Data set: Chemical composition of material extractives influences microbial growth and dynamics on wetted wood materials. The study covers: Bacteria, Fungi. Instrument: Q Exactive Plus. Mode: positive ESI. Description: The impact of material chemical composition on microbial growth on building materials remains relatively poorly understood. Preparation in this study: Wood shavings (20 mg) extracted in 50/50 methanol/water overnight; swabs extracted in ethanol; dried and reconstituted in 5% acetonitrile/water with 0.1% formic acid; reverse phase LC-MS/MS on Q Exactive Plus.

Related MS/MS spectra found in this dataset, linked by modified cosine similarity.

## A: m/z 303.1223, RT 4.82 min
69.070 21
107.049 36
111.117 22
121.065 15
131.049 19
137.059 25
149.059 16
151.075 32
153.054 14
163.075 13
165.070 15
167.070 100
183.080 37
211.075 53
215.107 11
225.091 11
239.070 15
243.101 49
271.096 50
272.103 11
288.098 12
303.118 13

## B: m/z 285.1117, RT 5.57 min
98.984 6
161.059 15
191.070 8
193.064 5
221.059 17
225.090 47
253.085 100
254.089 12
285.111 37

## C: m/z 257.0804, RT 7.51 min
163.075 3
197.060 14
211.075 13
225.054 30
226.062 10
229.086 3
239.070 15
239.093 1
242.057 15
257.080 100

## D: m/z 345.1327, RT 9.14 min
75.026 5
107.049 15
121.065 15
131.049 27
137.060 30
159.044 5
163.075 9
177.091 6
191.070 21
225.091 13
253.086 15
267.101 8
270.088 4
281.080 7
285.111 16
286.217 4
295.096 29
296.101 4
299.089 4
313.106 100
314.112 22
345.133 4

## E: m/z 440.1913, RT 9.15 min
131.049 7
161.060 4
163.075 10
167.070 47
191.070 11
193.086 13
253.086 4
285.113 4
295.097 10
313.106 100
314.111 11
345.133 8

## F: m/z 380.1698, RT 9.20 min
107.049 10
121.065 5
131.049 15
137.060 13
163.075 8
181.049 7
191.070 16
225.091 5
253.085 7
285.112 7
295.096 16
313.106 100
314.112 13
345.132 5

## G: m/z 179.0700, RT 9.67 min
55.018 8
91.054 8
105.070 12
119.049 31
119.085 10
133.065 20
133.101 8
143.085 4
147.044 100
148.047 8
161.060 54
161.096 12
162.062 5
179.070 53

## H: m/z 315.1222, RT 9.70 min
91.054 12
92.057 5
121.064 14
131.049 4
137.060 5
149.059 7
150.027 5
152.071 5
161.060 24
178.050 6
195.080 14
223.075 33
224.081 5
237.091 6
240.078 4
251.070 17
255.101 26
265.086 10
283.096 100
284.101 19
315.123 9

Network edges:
C vs G: delta m/z 78.010, +C5H2O
B vs G: delta m/z 106.042, +C7H6O
H vs B: delta m/z 30.010, +CH2O
D vs H: delta m/z 30.010, +CH2O
F vs D: delta m/z 35.037, +H5NO
D vs A: delta m/z 42.010, +C2H2O
E vs F: delta m/z 60.022, +C2H4O2

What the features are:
G: Neutral formula C10H10O3 ([M+H]+); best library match Coniferyl aldehyde, SMILES COc1cc(C=CC=O)ccc1O.
C: Assigned ions: 239.070 C15H11O3+, 229.086 C14H13O3+, 225.054 C14H9O3+, 211.075 C14H11O2+, 197.060 C13H9O2+. The ion is C15H13O4+. Likely class: Phenanthrenes and derivatives. Confidence 1.00.
B: The ion is C17H17O4+.
H: C18H19O5+; most likely C18H18O5 as [M+H]+. No structure assigned.
D: The ion is C19H21O6+.
F: Fragment formulas: 313.106 C18H17O5+, 295.096 C18H15O4+. C19H26NO7+; most likely C19H22O7 as [M+NH4]+. No structure assigned. Confidence 0.99.
A: Main product ions: 271.096 C16H15O4+, 243.101 C15H15O3+, 211.075 C14H11O2+, 183.080 C13H11O+, 167.070 C9H11O3+, 107.049 C7H7O+. The ion is C17H19O5+. Confidence 1.00.
E: Main product ions: 313.106 C18H17O5+, 193.086 C11H13O3+, 191.070 C11H11O3+, 167.070 C9H11O3+. C21H30NO9+; most likely C21H26O9 as [M+NH4]+. No structure assigned. Confidence 0.98.
